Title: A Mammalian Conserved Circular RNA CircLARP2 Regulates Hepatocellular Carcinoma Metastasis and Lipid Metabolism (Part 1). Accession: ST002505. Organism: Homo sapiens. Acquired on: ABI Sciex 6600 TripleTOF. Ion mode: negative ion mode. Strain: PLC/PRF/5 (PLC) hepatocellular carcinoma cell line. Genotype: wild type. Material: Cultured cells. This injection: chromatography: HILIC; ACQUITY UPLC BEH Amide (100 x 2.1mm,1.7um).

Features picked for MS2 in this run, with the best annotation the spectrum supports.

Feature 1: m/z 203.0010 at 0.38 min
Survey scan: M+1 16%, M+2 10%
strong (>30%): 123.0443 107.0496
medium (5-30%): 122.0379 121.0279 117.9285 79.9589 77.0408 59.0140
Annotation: Fragments: 123.0443 C7H7O2-, 107.0496 C7H7O-. C7H7O5S-; most likely C7H8O5S as [M-H]-. No structure assigned. Confidence 0.93.

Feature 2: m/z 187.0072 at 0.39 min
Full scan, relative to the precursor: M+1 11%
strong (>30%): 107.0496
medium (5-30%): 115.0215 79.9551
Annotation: The ion is C7H7O4S-. Class: Organic sulfuric acids and derivatives. Confidence 1.00.

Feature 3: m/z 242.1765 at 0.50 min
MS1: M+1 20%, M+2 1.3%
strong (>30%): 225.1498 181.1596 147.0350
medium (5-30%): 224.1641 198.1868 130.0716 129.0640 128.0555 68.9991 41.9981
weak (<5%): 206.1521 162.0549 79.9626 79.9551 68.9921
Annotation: Fragments: 225.1498 C13H21O3-, 224.1641 C13H22NO2-, 198.1868 C12H24NO-, 181.1596 C12H21O-, 68.9991 C3HO2-, 41.9981 CNO-. C13H24NO3-; most likely C13H25NO3 as [M-H]-. No structure assigned. Class: Fatty Acyls. Confidence 0.96.
Possible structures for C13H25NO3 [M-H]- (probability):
  13-amino-13-oxotridecanoic acid, NC(=O)CCCCCCCCCCCC(=O)O (in silico), p=16%
  other, p=84%

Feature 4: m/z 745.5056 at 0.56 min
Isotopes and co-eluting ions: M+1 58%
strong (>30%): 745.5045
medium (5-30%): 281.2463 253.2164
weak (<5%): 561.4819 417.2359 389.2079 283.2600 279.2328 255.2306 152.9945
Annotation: Lipid: PG 16:1_18:1 (C40H75O10P, [M-H]-).

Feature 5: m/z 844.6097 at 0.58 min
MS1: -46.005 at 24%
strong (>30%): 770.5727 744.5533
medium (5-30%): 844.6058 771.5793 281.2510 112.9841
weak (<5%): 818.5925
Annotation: The ion is C46H87NO10P-. Class: Glycerophospholipids. Confidence 0.99.

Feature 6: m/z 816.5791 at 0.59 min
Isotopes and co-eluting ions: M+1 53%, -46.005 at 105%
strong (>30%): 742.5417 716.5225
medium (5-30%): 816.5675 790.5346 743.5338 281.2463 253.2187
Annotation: The ion is C44H83NO10P-. Confidence 0.99.

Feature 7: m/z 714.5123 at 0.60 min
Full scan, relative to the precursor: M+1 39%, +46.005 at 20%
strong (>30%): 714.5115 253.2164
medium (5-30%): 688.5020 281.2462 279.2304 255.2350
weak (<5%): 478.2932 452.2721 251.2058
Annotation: Peaks explained: 478.2932 C23H45NO7P-, 281.2462 C18H33O2-, 279.2304 C18H31O2-, 253.2164 C16H29O2-. C39H73NO8P-; most likely C39H74NO8P as [M-H]-. No structure assigned. Class: Glycerophospholipids. Confidence 0.97.

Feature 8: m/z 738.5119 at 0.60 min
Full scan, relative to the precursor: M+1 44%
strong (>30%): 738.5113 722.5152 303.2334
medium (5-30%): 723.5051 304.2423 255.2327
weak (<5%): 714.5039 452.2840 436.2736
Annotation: Peaks explained: 303.2334 C20H31O2-, 255.2327 C16H31O2-. [M-H]- of PE 36:4, C41H74NO8P. Confidence 0.91.

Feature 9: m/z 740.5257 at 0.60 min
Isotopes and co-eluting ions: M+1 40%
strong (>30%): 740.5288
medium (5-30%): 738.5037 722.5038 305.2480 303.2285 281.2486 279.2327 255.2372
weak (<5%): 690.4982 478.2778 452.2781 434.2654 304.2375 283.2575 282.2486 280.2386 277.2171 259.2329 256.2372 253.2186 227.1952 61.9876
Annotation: phosphatidylethanolamine; PE 18:1_18:2; C41H76NO8P; [M-H]-. Double-bond positions are not determined.

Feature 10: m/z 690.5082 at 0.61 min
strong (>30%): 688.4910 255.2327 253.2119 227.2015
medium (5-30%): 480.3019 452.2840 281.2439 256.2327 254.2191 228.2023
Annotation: Main product ions: 255.2327 C16H31O2-, 227.2015 C14H27O2-. phosphatidylethanolamine; PE 16:0_16:0; C37H74NO8P; [M-H]-.

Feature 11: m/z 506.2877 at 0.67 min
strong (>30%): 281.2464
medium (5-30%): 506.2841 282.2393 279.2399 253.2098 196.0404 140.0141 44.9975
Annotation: Fragment formulas: 281.2464 C18H33O2-, 44.9975 CHO2-. C24H45NO8P-; most likely C24H46NO8P as [M-H]-. No structure assigned. Confidence 0.95.
Possible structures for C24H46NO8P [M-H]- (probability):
  CCCCCCCCC=CCCCCCCCC(=O)OCC(COP(=O)(O)OCCN)OC=O (in silico), p=15%
  CCCCCCCCC=CCCCCCCCC(=O)OC(COC=O)COP(=O)(O)OCCN (in silico), p=8%
  other, p=77%

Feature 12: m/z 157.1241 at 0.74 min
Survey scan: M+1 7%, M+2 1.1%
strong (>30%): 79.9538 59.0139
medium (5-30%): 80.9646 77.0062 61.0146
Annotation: C9H17O2-; most likely C9H18O2 as [M-H]-. No structure assigned. Confidence 0.99.
Possible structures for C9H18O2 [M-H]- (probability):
  3,5,5-trimethyl-hexanoic acid, CC(CC(=O)O)CC(C)(C)C, p=17%
  other, p=83%

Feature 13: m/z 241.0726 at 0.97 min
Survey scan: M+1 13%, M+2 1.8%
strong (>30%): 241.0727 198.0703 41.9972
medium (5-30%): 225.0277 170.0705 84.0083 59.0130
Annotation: Peaks explained: 84.0083 C3H2NO2-, 59.0130 C2H3O2-, 41.9972 CNO-. The ion is C12H9N4O2-. Confidence 0.97.

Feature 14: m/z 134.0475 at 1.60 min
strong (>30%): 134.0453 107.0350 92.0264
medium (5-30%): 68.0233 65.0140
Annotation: Losses: CHN (hydrogen cyanide) to 107.0350. Putatively Adenine (C5H5N5, [M-H]-): Nc1ncnc2[nH]cnc12

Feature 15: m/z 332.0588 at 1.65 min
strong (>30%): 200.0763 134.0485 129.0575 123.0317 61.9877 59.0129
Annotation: The ion is C11H15ClN5O3S-. This ion alone may not settle the call. Confidence 0.97.

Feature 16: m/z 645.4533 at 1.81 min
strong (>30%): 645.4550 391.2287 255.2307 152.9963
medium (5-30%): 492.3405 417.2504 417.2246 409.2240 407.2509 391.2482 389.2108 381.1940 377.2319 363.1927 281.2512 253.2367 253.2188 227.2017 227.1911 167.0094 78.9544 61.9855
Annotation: [M-H]- of PA 32:1, C35H67O8P (rule-based lipid annotation). Only the total of carbons and double bonds is known.

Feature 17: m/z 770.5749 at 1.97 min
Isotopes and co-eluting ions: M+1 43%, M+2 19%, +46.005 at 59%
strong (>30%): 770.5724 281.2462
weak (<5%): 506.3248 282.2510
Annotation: C43H81NO8P-; most likely C43H82NO8P as [M-H]-. No structure assigned. Class: Glycerophospholipids. Confidence 0.99.

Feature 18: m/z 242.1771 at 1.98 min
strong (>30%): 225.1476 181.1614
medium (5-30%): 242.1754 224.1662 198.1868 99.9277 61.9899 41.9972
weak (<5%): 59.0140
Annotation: C13H24NO3-; most likely C13H25NO3 as [M-H]-. No structure assigned. Class: Fatty Acyls. Confidence 0.98.
Possible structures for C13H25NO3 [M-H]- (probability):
  13-amino-13-oxotridecanoic acid, NC(=O)CCCCCCCCCCCC(=O)O (in silico), p=17%
  other, p=83%

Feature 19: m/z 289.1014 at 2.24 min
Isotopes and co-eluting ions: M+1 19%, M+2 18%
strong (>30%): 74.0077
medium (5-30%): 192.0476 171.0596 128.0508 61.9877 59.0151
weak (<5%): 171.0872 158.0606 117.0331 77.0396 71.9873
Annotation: C15H17N2O2S-; most likely C15H18N2O2S as [M-H]-. No structure assigned. Confidence 0.94.
Possible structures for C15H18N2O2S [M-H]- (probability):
  CC1(C)CN2C(=O)C(NC(=O)Cc3ccccc3)C2S1 (in silico), p=20%
  CC1SC2C(NC(=O)Cc3ccccc3)C(=O)N2C1C, p=3%
  other, p=77%

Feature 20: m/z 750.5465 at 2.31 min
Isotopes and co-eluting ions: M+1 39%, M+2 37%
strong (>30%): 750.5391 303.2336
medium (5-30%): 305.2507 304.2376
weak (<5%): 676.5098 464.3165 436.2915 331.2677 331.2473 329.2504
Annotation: Fragment formulas: 464.3165 C23H47NO6P-, 303.2336 C20H31O2-. The ion is C43H77NO7P-. Class: Glycerophospholipids. Confidence 1.00.
